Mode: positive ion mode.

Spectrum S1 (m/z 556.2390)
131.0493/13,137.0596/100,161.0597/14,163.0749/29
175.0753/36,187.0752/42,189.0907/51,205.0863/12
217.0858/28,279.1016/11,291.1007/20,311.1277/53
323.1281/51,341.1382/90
[M+NH4]+ of C26H34O12; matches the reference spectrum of COc1cc(C(O)C2COC(c3ccc(OC4OC(CO)C(O)C(O)C4O)c(OC)c3)C2CO)ccc1O. The spectrum does not separate it from olivil 4-O-glucopyranoside (COc1cc(CC2(O)COC(c3ccc(OC4OC(CO)C(O)C(O)C4O)c(OC)c3)C2CO)ccc1O). Class: Lignans, neolignans and related compounds > Lignan glycosides. RT = 3.2 min

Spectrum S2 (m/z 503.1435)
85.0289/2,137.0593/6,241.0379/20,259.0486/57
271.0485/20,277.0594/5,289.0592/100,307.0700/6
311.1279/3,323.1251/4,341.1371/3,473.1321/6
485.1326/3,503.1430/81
Best formula C20H19FN8O7 as [M+H]+; not identified further. RT = 3.2 min

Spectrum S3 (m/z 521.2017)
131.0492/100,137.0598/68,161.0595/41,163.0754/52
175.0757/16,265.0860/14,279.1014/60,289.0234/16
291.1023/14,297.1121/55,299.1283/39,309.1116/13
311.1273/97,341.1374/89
Ion formula C26H33O11+; adduct and structure open. RT = 3.2 min

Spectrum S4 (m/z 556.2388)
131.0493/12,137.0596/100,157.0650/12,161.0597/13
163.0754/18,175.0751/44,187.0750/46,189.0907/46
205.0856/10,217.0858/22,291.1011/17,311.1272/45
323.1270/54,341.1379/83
[M+NH4]+ of C26H34O12; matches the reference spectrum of COc1cc(C(O)C2COC(c3ccc(OC4OC(CO)C(O)C(O)C4O)c(OC)c3)C2CO)ccc1O. Alternative with the same formula: olivil 4-O-glucopyranoside (COc1cc(CC2(O)COC(c3ccc(OC4OC(CO)C(O)C(O)C4O)c(OC)c3)C2CO)ccc1O). (Lignan glycosides). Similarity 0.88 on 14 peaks. RT = 3.2 min

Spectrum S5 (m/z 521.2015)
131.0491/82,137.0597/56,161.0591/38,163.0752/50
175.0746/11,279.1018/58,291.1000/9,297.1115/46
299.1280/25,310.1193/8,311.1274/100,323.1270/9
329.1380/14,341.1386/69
Ion formula C26H33O11+; adduct and structure open. RT = 3.2 min

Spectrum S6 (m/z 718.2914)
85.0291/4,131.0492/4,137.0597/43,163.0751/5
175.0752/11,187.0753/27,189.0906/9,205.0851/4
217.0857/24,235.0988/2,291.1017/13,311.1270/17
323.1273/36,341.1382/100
Ion C32H48NO17+, likely [M+NH4]+ of C32H44O17; structure open. Class: Lignan glycosides. RT = 3.2 min

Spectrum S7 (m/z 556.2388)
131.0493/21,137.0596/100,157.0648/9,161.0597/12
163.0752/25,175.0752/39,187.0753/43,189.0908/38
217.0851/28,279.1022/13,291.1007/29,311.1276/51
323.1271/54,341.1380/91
Level 2: C26H34O12 | [M+NH4]+ | COc1cc(C(O)C2COC(c3ccc(OC4OC(CO)C(O)C(O)C4O)c(OC)c3)C2CO)ccc1O Could also be olivil 4-O-glucopyranoside (COc1cc(CC2(O)COC(c3ccc(OC4OC(CO)C(O)C(O)C4O)c(OC)c3)C2CO)ccc1O). Compound class: Lignans, neolignans and related compounds / Lignan glycosides. RT = 3.2 min

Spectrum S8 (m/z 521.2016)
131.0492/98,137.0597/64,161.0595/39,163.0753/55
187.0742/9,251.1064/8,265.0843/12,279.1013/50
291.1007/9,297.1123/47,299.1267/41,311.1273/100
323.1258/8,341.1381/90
Ion formula C26H33O11+; adduct and structure open. RT = 3.2 min

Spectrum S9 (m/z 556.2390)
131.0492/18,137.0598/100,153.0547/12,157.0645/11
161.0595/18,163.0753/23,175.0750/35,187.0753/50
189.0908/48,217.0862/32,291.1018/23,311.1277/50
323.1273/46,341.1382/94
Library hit: COc1cc(C(O)C2COC(c3ccc(OC4OC(CO)C(O)C(O)C4O)c(OC)c3)C2CO)ccc1O; C26H34O12; [M+NH4]+. Alternative with the same formula: olivil 4-O-glucopyranoside (COc1cc(CC2(O)COC(c3ccc(OC4OC(CO)C(O)C(O)C4O)c(OC)c3)C2CO)ccc1O). Belongs to Lignans, neolignans and related compounds > Lignan glycosides. RT = 3.2 min

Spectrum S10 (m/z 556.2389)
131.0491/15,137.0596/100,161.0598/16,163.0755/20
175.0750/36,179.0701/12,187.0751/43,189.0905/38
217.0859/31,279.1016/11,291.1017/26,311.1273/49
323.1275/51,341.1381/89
[M+NH4]+ of C26H34O12; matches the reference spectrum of COc1cc(C(O)C2COC(c3ccc(OC4OC(CO)C(O)C(O)C4O)c(OC)c3)C2CO)ccc1O. The spectrum does not separate it from olivil 4-O-glucopyranoside (COc1cc(CC2(O)COC(c3ccc(OC4OC(CO)C(O)C(O)C4O)c(OC)c3)C2CO)ccc1O). Compound class: Lignans, neolignans and related compounds > Lignan glycosides. RT = 3.3 min

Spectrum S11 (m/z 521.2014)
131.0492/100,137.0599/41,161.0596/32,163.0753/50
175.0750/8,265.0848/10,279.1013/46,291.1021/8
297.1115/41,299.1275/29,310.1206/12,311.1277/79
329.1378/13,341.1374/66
Ion formula C26H33O11+; adduct and structure open. RT = 3.3 min

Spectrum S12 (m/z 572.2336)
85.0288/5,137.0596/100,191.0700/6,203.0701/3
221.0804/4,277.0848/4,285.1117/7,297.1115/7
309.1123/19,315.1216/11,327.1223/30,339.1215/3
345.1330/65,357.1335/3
Ion C26H38NO13+, likely [M+NH4]+ of C26H34O13; structure open. RT = 3.3 min.
Possible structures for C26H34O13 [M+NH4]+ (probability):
COc1cc(C2OCC(O)(Cc3ccc(OC4OC(CO)C(O)C(O)C4O)c(OC)c3)C2(O)CO)ccc1O (6%)
COc1cc(CC2(O)COC(c3ccc(OC4OC(CO)C(O)C(O)C4O)c(OC)c3)C2(O)CO)ccc1O (4%)
none of these (90%)

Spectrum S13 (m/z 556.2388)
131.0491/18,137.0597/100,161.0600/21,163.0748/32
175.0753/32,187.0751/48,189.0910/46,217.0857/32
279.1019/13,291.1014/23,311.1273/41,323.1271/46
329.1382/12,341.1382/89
[M+NH4]+ of C26H34O12; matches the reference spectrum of COc1cc(C(O)C2COC(c3ccc(OC4OC(CO)C(O)C(O)C4O)c(OC)c3)C2CO)ccc1O. Could also be olivil 4-O-glucopyranoside (COc1cc(CC2(O)COC(c3ccc(OC4OC(CO)C(O)C(O)C4O)c(OC)c3)C2CO)ccc1O). Belongs to Lignans, neolignans and related compounds / Lignan glycosides. RT = 3.3 min

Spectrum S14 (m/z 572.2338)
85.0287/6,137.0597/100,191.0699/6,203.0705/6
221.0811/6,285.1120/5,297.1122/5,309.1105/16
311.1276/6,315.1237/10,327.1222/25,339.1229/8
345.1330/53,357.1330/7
Ion C26H38NO13+, likely [M+NH4]+ of C26H34O13; structure open. RT = 3.3 min.
Possible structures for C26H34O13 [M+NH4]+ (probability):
COc1cc(C2OCC(O)(Cc3ccc(OC4OC(CO)C(O)C(O)C4O)c(OC)c3)C2(O)CO)ccc1O (6%)
COc1cc(CC2(O)COC(c3ccc(OC4OC(CO)C(O)C(O)C4O)c(OC)c3)C2(O)CO)ccc1O (4%)
none of these (90%)

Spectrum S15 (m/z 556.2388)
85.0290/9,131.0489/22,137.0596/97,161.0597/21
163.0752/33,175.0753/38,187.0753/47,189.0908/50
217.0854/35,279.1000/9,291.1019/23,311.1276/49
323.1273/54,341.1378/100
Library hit: COc1cc(C(O)C2COC(c3ccc(OC4OC(CO)C(O)C(O)C4O)c(OC)c3)C2CO)ccc1O; C26H34O12; [M+NH4]+. Could also be olivil 4-O-glucopyranoside (COc1cc(CC2(O)COC(c3ccc(OC4OC(CO)C(O)C(O)C4O)c(OC)c3)C2CO)ccc1O). Class: Lignans, neolignans and related compounds / Lignan glycosides. RT = 3.3 min

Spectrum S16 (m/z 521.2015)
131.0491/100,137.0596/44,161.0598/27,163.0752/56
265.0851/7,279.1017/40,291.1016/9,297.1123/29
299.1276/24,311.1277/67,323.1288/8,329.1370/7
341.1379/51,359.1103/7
Ion formula C26H33O11+; adduct and structure open. RT = 3.3 min

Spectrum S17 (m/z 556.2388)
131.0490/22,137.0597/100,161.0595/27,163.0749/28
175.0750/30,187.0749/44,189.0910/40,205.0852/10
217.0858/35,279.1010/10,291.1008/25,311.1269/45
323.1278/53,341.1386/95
COc1cc(C(O)C2COC(c3ccc(OC4OC(CO)C(O)C(O)C4O)c(OC)c3)C2CO)ccc1O or a close isomer (C26H34O12, [M+NH4]+). Class: Lignan glycosides. RT = 3.3 min.
Possible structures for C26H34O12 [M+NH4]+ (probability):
olivil 4-O-glucopyranoside, COc1cc(CC2(O)COC(c3ccc(OC4OC(CO)C(O)C(O)C4O)c(OC)c3)C2CO)ccc1O (8%)
COc1cc(C(O)C2COC(c3ccc(OC4OC(CO)C(O)C(O)C4O)c(OC)c3)C2CO)ccc1O (8%)
Olivil 4'-O-glucoside, COc1cc(C2OCC(O)(Cc3ccc(OC4OC(CO)C(O)C(O)C4O)c(OC)c3)C2CO)ccc1O (6%)
COc1cc2c(cc1O)CC(O)(CO)C(CO)C2c1ccc(OC2OC(CO)C(O)C(O)C2O)c(OC)c1 (5%)
Tanegoside (Not validated), COc1cc(C2OCC(C(OC3OC(CO)C(O)C(O)C3O)c3ccc(O)c(OC)c3)C2CO)ccc1O (4%)
none of these (69%)

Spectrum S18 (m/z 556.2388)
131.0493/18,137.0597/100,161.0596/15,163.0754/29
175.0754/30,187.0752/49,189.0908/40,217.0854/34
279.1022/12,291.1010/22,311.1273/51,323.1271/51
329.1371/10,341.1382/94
Level 2: C26H34O12 | [M+NH4]+ | COc1cc(C(O)C2COC(c3ccc(OC4OC(CO)C(O)C(O)C4O)c(OC)c3)C2CO)ccc1O The spectrum does not separate it from olivil 4-O-glucopyranoside (COc1cc(CC2(O)COC(c3ccc(OC4OC(CO)C(O)C(O)C4O)c(OC)c3)C2CO)ccc1O). (Lignans, neolignans and related compounds / Lignan glycosides). RT = 3.3 min

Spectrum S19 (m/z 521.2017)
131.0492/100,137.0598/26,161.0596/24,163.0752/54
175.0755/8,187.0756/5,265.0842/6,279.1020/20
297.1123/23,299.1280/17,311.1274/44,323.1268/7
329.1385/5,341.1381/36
Ion formula C26H33O11+; adduct and structure open. RT = 3.3 min

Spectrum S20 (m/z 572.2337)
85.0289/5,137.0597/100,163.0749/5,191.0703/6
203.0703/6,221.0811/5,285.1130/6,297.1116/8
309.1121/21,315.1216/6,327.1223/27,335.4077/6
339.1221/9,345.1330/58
Ion C26H38NO13+, likely [M+NH4]+ of C26H34O13; structure open. RT = 3.3 min.
Possible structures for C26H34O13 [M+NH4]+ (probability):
COc1cc(C2OCC(O)(Cc3ccc(OC4OC(CO)C(O)C(O)C4O)c(OC)c3)C2(O)CO)ccc1O (6%)
COc1cc(CC2(O)COC(c3ccc(OC4OC(CO)C(O)C(O)C4O)c(OC)c3)C2(O)CO)ccc1O (4%)
none of these (90%)

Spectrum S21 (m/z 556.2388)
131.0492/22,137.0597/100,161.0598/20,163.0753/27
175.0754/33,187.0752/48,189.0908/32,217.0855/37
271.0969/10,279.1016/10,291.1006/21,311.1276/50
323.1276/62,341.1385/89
COc1cc(C(O)C2COC(c3ccc(OC4OC(CO)C(O)C(O)C4O)c(OC)c3)C2CO)ccc1O or a close isomer (C26H34O12, [M+NH4]+). Class: Lignan glycosides. RT = 3.3 min.
Possible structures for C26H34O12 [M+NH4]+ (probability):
olivil 4-O-glucopyranoside, COc1cc(CC2(O)COC(c3ccc(OC4OC(CO)C(O)C(O)C4O)c(OC)c3)C2CO)ccc1O (8%)
COc1cc(C(O)C2COC(c3ccc(OC4OC(CO)C(O)C(O)C4O)c(OC)c3)C2CO)ccc1O (8%)
Olivil 4'-O-glucoside, COc1cc(C2OCC(O)(Cc3ccc(OC4OC(CO)C(O)C(O)C4O)c(OC)c3)C2CO)ccc1O (6%)
COc1cc2c(cc1O)CC(O)(CO)C(CO)C2c1ccc(OC2OC(CO)C(O)C(O)C2O)c(OC)c1 (5%)
Tanegoside (Not validated), COc1cc(C2OCC(C(OC3OC(CO)C(O)C(O)C3O)c3ccc(O)c(OC)c3)C2CO)ccc1O (4%)
none of these (69%)

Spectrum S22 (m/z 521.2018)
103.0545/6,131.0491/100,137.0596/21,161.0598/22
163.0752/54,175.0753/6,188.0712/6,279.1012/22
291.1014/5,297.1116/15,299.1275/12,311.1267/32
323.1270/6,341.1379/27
Ion formula C26H33O11+; adduct and structure open. RT = 3.3 min

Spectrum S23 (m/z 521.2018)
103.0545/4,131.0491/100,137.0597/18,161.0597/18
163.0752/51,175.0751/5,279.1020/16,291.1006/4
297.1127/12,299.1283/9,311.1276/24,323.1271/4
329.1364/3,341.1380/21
Ion formula C26H33O11+; adduct and structure open. RT = 3.4 min

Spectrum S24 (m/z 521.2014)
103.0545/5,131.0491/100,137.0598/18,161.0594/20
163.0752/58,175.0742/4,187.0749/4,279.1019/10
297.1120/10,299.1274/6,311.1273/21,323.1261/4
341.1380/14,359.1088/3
Ion formula C26H33O11+; adduct and structure open. RT = 3.4 min

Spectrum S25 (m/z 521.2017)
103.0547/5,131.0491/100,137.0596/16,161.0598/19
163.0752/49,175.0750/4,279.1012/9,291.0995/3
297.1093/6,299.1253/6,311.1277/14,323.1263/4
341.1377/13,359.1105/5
Ion formula C26H33O11+; adduct and structure open. RT = 3.4 min

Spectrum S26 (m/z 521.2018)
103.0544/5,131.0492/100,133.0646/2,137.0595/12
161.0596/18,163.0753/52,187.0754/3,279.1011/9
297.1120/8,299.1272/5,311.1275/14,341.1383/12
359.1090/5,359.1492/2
Ion formula C26H33O11+; adduct and structure open. RT = 3.4 min

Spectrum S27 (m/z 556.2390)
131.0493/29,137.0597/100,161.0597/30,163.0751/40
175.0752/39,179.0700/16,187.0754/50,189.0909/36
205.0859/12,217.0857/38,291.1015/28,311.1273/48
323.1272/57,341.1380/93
COc1cc(C(O)C2COC(c3ccc(OC4OC(CO)C(O)C(O)C4O)c(OC)c3)C2CO)ccc1O or a close isomer (C26H34O12, [M+NH4]+). Class: Lignan glycosides. RT = 3.4 min.
Possible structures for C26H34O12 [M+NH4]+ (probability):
olivil 4-O-glucopyranoside, COc1cc(CC2(O)COC(c3ccc(OC4OC(CO)C(O)C(O)C4O)c(OC)c3)C2CO)ccc1O (8%)
COc1cc(C(O)C2COC(c3ccc(OC4OC(CO)C(O)C(O)C4O)c(OC)c3)C2CO)ccc1O (8%)
Olivil 4'-O-glucoside, COc1cc(C2OCC(O)(Cc3ccc(OC4OC(CO)C(O)C(O)C4O)c(OC)c3)C2CO)ccc1O (6%)
COc1cc2c(cc1O)CC(O)(CO)C(CO)C2c1ccc(OC2OC(CO)C(O)C(O)C2O)c(OC)c1 (5%)
Tanegoside (Not validated), COc1cc(C2OCC(C(OC3OC(CO)C(O)C(O)C3O)c3ccc(O)c(OC)c3)C2CO)ccc1O (4%)
none of these (69%)

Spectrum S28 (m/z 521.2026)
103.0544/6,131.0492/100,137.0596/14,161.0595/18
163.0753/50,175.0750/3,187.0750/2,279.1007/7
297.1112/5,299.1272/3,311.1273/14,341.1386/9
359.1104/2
Ion formula C26H33O11+; adduct and structure open. RT = 3.4 min

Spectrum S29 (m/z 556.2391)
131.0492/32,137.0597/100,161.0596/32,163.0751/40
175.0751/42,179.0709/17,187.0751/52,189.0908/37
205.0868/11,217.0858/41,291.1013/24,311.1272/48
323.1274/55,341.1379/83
COc1cc(C(O)C2COC(c3ccc(OC4OC(CO)C(O)C(O)C4O)c(OC)c3)C2CO)ccc1O or a close isomer (C26H34O12, [M+NH4]+). Class: Lignan glycosides. RT = 3.4 min.
Possible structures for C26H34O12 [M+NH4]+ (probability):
olivil 4-O-glucopyranoside, COc1cc(CC2(O)COC(c3ccc(OC4OC(CO)C(O)C(O)C4O)c(OC)c3)C2CO)ccc1O (8%)
COc1cc(C(O)C2COC(c3ccc(OC4OC(CO)C(O)C(O)C4O)c(OC)c3)C2CO)ccc1O (8%)
Olivil 4'-O-glucoside, COc1cc(C2OCC(O)(Cc3ccc(OC4OC(CO)C(O)C(O)C4O)c(OC)c3)C2CO)ccc1O (6%)
COc1cc2c(cc1O)CC(O)(CO)C(CO)C2c1ccc(OC2OC(CO)C(O)C(O)C2O)c(OC)c1 (5%)
Tanegoside (Not validated), COc1cc(C2OCC(C(OC3OC(CO)C(O)C(O)C3O)c3ccc(O)c(OC)c3)C2CO)ccc1O (4%)
none of these (69%)

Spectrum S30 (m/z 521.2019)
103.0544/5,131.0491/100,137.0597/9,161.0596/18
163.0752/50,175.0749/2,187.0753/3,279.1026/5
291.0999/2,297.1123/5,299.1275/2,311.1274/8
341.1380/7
Ion formula C26H33O11+; adduct and structure open. RT = 3.4 min

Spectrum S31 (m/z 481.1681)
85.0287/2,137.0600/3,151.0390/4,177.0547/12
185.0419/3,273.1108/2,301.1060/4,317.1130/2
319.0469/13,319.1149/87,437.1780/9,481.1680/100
Ion C21H30NaO11+, likely [M+Na]+ of C21H30O11; structure open. Another ion of the same compound would help confirm this. RT = 3.5 min

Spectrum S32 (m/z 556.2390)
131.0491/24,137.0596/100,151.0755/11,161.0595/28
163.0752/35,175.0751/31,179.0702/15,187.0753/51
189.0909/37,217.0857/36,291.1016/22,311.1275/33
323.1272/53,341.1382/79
COc1cc(C(O)C2COC(c3ccc(OC4OC(CO)C(O)C(O)C4O)c(OC)c3)C2CO)ccc1O or a close isomer (C26H34O12, [M+NH4]+). Class: Lignan glycosides. RT = 3.5 min.
Possible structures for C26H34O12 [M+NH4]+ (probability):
olivil 4-O-glucopyranoside, COc1cc(CC2(O)COC(c3ccc(OC4OC(CO)C(O)C(O)C4O)c(OC)c3)C2CO)ccc1O (8%)
COc1cc(C(O)C2COC(c3ccc(OC4OC(CO)C(O)C(O)C4O)c(OC)c3)C2CO)ccc1O (8%)
Olivil 4'-O-glucoside, COc1cc(C2OCC(O)(Cc3ccc(OC4OC(CO)C(O)C(O)C4O)c(OC)c3)C2CO)ccc1O (6%)
COc1cc2c(cc1O)CC(O)(CO)C(CO)C2c1ccc(OC2OC(CO)C(O)C(O)C2O)c(OC)c1 (5%)
Tanegoside (Not validated), COc1cc(C2OCC(C(OC3OC(CO)C(O)C(O)C3O)c3ccc(O)c(OC)c3)C2CO)ccc1O (4%)
none of these (69%)

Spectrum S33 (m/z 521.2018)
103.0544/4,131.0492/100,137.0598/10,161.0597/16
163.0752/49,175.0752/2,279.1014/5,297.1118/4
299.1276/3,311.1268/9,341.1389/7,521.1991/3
Ion formula C26H33O11+; adduct and structure open. RT = 3.5 min

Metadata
Organism: Ginkgo biloba
Acquired on: Orbitrap Fusion
Run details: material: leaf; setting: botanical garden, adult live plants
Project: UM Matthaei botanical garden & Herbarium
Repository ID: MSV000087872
